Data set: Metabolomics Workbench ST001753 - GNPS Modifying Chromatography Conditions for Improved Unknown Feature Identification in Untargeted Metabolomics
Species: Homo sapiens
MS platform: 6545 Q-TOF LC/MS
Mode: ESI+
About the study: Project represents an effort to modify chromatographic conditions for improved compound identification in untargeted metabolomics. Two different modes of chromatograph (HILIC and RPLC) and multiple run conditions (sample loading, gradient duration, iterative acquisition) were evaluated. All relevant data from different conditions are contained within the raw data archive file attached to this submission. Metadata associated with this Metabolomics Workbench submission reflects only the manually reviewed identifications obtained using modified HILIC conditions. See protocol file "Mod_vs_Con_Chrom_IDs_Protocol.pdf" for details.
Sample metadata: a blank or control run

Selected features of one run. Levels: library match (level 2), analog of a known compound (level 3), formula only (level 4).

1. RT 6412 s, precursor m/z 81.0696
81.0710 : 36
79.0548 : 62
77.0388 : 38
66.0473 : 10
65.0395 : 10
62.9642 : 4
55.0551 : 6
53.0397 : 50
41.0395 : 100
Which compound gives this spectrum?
Tentative composition C6H9+. Possibly formed in the source.
Peaks:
  81.0710 C6H9+ (precursor)
  65.0395 C5H5+
  55.0551 C4H7+
  53.0397 C4H5+
  41.0395 C3H5+

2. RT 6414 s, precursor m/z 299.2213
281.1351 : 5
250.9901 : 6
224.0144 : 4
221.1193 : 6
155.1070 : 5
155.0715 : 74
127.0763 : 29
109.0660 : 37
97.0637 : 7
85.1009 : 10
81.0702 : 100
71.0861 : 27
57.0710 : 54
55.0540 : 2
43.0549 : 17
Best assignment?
C17H31O4+; most likely C17H30O4 as [M+H]+. No structure assigned.
Candidates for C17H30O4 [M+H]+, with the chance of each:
  2-(7-methyloctoxycarbonyl)cyclohexane-1-carboxylic acid, CC(C)CCCCCCOC(=O)C1CCCCC1C(=O)O (in silico), p=0.07
  Mono-isononyl-cyclohexane-1,2-dicarboxylate, CCCCC(C)CCCOC(=O)C1CCCCC1C(=O)O, p=0.05
  something else, p=0.88
Peaks:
  155.1070 C9H15O2+
  127.0763 C7H11O2+
  109.0660 C7H9O+
  85.1009 C6H13+
  81.0702 C6H9+
  71.0861 C5H11+
  57.0710 C4H9+
  43.0549 C3H7+

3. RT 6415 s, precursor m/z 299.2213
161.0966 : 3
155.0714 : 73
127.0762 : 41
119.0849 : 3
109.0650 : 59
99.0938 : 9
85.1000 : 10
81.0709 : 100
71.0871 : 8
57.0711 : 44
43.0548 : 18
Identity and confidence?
C17H31O4+; most likely C17H30O4 as [M+H]+. No structure assigned.
Candidates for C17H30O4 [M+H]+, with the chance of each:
  2-(7-methyloctoxycarbonyl)cyclohexane-1-carboxylic acid, CC(C)CCCCCCOC(=O)C1CCCCC1C(=O)O (in silico), p=0.07
  Mono-isononyl-cyclohexane-1,2-dicarboxylate, CCCCC(C)CCCOC(=O)C1CCCCC1C(=O)O, p=0.05
  something else, p=0.88
Peaks:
  155.0714 C8H11O3+
  127.0762 C7H11O2+
  109.0650 C7H9O+
  81.0709 C6H9+
  43.0548 C3H7+

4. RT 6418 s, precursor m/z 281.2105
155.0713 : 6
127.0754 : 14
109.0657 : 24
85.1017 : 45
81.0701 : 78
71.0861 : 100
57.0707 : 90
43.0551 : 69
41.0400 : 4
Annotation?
Composition C17H29O3+; not identified further.
Peaks:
  155.0713 C8H11O3+
  127.0754 C7H11O2+
  109.0657 C7H9O+
  85.1017 C6H13+
  81.0701 C6H9+
  71.0861 C5H11+
  57.0707 C4H9+
  43.0551 C3H7+

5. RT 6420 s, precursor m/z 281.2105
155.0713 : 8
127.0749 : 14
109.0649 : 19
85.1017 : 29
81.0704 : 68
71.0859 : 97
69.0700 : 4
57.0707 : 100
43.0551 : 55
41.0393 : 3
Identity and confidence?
Composition C17H29O3+; not identified further.
Peaks:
  155.0713 C8H11O3+
  127.0749 C7H11O2+
  109.0649 C7H9O+
  85.1017 C6H13+
  81.0704 C6H9+
  71.0859 C5H11+
  57.0707 C4H9+
  43.0551 C3H7+

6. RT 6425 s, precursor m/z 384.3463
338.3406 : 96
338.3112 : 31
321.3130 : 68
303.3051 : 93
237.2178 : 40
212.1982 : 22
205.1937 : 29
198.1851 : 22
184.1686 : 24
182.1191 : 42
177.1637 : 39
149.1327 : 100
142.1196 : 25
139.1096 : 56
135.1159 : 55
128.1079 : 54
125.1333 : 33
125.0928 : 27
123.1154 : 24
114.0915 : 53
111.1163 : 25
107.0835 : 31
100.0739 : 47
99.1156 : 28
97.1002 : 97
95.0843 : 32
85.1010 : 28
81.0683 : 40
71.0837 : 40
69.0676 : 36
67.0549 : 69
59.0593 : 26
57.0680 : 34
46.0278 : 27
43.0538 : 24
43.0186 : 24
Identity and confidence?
C23H46NO3+; most likely C23H45NO3 as [M+H]+. No structure assigned.
Candidates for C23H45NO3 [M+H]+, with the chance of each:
  23-amino-23-oxotricosanoic acid, NC(=O)CCCCCCCCCCCCCCCCCCCCCC(=O)O, p=0.36
  something else, p=0.64
Peaks:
  338.3406 C22H44NO+
  303.3051 C22H39+
  198.1851 C12H24NO+
  184.1686 C11H22NO+
  177.1637 C13H21+
  149.1327 C11H17+
  135.1159 C10H15+
  128.1079 C7H14NO+
  125.1333 C9H17+
  114.0915 C6H12NO+
  111.1163 C8H15+
  97.1002 C7H13+
  85.1010 C6H13+
  67.0549 C5H7+
  46.0278 CH4NO+
  43.0538 C3H7+
  43.0186 C2H3O+

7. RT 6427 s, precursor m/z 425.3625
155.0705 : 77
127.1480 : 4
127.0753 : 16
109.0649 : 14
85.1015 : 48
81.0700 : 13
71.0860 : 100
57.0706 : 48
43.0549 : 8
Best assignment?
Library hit: DINCH; C26H48O4; [M+H]+; CC(C)CCCCCCOC(=O)C1CCCCC1C(=O)OCCCCCCC(C)C.
Peaks:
  155.0705 C8H11O3+
  127.1480 C9H19+ (*CCCCCCC(C)C)
  127.0753 C7H11O2+
  109.0649 C7H9O+
  85.1015 C6H13+ (*CCCC(C)C)
  81.0700 C6H9+
  71.0860 C5H11+ (*CCC(C)C)
  57.0706 C4H9+ (*CC(C)C)

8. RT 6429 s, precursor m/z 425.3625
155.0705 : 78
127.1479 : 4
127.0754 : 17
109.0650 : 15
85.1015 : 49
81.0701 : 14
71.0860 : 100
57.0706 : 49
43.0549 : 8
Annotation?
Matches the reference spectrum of DINCH. Formula C26H48O4, ion [M+H]+, structure CC(C)CCCCCCOC(=O)C1CCCCC1C(=O)OCCCCCCC(C)C.
Peaks:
  155.0705 C8H11O3+
  127.1479 C9H19+ (*CCCCCCC(C)C)
  127.0754 C7H11O2+
  109.0650 C7H9O+
  85.1015 C6H13+ (*CCCC(C)C)
  81.0701 C6H9+
  71.0860 C5H11+ (*CCC(C)C)
  57.0706 C4H9+ (*CC(C)C)

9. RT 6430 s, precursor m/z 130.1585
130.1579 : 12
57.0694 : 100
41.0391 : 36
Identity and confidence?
Composition C8H20N+; not identified further. Class: Organonitrogen compounds.
Peaks:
  130.1579 C8H20N+ (precursor)
  57.0694 C4H9+
  41.0391 C3H5+

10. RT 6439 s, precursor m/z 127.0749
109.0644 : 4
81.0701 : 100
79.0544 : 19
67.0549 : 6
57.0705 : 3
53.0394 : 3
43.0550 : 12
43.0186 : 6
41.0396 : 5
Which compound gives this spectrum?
Composition C7H11O2+; not identified further.
Peaks:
  81.0701 C6H9+
  79.0544 C6H7+
  67.0549 C5H7+
  43.0550 C3H7+
  43.0186 C2H3O+
  41.0396 C3H5+

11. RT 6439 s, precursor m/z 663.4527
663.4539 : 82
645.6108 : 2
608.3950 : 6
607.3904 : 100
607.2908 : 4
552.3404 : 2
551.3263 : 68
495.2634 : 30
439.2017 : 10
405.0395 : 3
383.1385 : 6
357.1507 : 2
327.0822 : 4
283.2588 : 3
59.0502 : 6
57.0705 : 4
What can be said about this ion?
Tentative: Tris(2,4-di-tert-butylphenyl)phosphate (C42H63O4P, [M+H]+), c1(OP(=O)(Oc2ccc(C(C)(C)C)cc2C(C)(C)C)Oc2ccc(C(C)(C)C)cc2C(C)(C)C)ccc(C(C)(C)C)cc1C(C)(C)C, or a close isomer. Compound class: Organic phosphoric acids and derivatives.
Peaks:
  663.4539 C42H64O4P+ (precursor)
  607.3904 C38H56O4P+
  551.3263 C34H48O4P+
  495.2634 C30H40O4P+
  439.2017 C26H32O4P+
  383.1385 C22H24O4P+

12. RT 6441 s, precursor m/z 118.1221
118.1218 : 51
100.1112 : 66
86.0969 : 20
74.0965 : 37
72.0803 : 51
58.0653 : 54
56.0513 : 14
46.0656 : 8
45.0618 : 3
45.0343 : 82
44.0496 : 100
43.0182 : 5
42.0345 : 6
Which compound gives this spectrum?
N,N-Diethylethanolamine, C6H15NO, [M+H]+, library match (level 2). SMILES CCN(CC)CCO No standard was run, so an isomer is possible.
Peaks:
  118.1218 C6H16NO+ (precursor)
  100.1112 C6H14N+
  74.0965 C4H12N+
  72.0803 C4H10N+
  58.0653 C3H8N+
  46.0656 C2H8N+
  45.0343 C2H5O+
  44.0496 C2H6N+

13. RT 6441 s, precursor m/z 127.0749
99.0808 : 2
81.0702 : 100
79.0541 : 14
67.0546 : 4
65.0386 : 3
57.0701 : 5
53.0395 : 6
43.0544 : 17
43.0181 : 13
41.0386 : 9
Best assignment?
Composition C7H11O2+; not identified further.
Peaks:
  81.0702 C6H9+
  79.0541 C6H7+
  67.0546 C5H7+
  57.0701 C4H9+
  53.0395 C4H5+
  43.0544 C3H7+
  43.0181 C2H3O+
  41.0386 C3H5+

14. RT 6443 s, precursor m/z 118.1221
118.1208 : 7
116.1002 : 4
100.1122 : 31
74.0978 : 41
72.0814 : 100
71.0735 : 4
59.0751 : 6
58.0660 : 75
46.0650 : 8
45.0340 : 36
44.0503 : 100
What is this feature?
Putatively N,N-Diethylethanolamine (C6H15NO, [M+H]+): CCN(CC)CCO No standard was run, so an isomer is possible.
Peaks:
  100.1122 C6H14N+
  72.0814 C4H10N+
  58.0660 C3H8N+
  46.0650 C2H8N+
  45.0340 C2H5O+
  44.0503 C2H6N+

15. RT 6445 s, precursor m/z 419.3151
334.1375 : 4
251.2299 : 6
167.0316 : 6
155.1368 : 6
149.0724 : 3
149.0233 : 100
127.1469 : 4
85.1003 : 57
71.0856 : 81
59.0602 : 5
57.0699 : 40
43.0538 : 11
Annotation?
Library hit: Bis(3,5,5-trimethylhexyl) phthalate; C26H42O4; [M+H]+; CC(CCOC(=O)c1ccccc1C(=O)OCCC(C)CC(C)(C)C)CC(C)(C)C. The isomer Maxacalcitol (C=C1C(=CC=C2CCCC3(C)C2CCC3C(C)OCCC(C)(C)O)CC(O)CC1O) fits about as well.
Peaks:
  149.0233 C8H5O3+
  85.1003 C6H13+
  71.0856 C5H11+
  57.0699 C4H9+
  43.0538 C3H7+

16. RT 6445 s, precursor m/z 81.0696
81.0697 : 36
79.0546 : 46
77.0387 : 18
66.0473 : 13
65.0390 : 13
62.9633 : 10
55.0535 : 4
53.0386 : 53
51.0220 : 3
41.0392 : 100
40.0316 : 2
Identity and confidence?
Tentative composition C6H9+.
Peaks:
  81.0697 C6H9+ (precursor)
  65.0390 C5H5+
  53.0386 C4H5+
  41.0392 C3H5+

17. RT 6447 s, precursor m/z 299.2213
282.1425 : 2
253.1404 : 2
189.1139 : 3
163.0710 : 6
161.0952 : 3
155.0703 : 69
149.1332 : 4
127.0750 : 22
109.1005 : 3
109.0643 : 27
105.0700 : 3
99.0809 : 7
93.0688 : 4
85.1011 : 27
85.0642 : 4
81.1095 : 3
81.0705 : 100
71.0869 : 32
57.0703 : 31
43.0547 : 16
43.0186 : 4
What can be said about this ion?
C17H31O4+; most likely C17H30O4 as [M+H]+. No structure assigned.
Candidates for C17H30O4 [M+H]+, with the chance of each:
  2-(7-methyloctoxycarbonyl)cyclohexane-1-carboxylic acid, CC(C)CCCCCCOC(=O)C1CCCCC1C(=O)O (in silico), p=0.07
  Mono-isononyl-cyclohexane-1,2-dicarboxylate, CCCCC(C)CCCOC(=O)C1CCCCC1C(=O)O, p=0.05
  something else, p=0.88
Peaks:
  155.0703 C8H11O3+
  127.0750 C7H11O2+
  109.0643 C7H9O+
  99.0809 C6H11O+
  85.1011 C6H13+
  81.0705 C6H9+
  57.0703 C4H9+
  43.0547 C3H7+
  43.0186 C2H3O+

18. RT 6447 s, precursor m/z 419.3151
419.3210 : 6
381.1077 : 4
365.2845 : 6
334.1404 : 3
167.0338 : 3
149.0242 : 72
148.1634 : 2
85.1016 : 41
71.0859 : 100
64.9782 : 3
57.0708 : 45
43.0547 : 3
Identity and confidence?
[M+H]+ of Bis(3,5,5-trimethylhexyl) phthalate (C26H42O4); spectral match. CC(CCOC(=O)c1ccccc1C(=O)OCCC(C)CC(C)(C)C)CC(C)(C)C Stereochemistry is not determined.
Peaks:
  167.0338 C8H7O4+
  149.0242 C8H5O3+
  85.1016 C6H13+
  71.0859 C5H11+
  57.0708 C4H9+
  43.0547 C3H7+
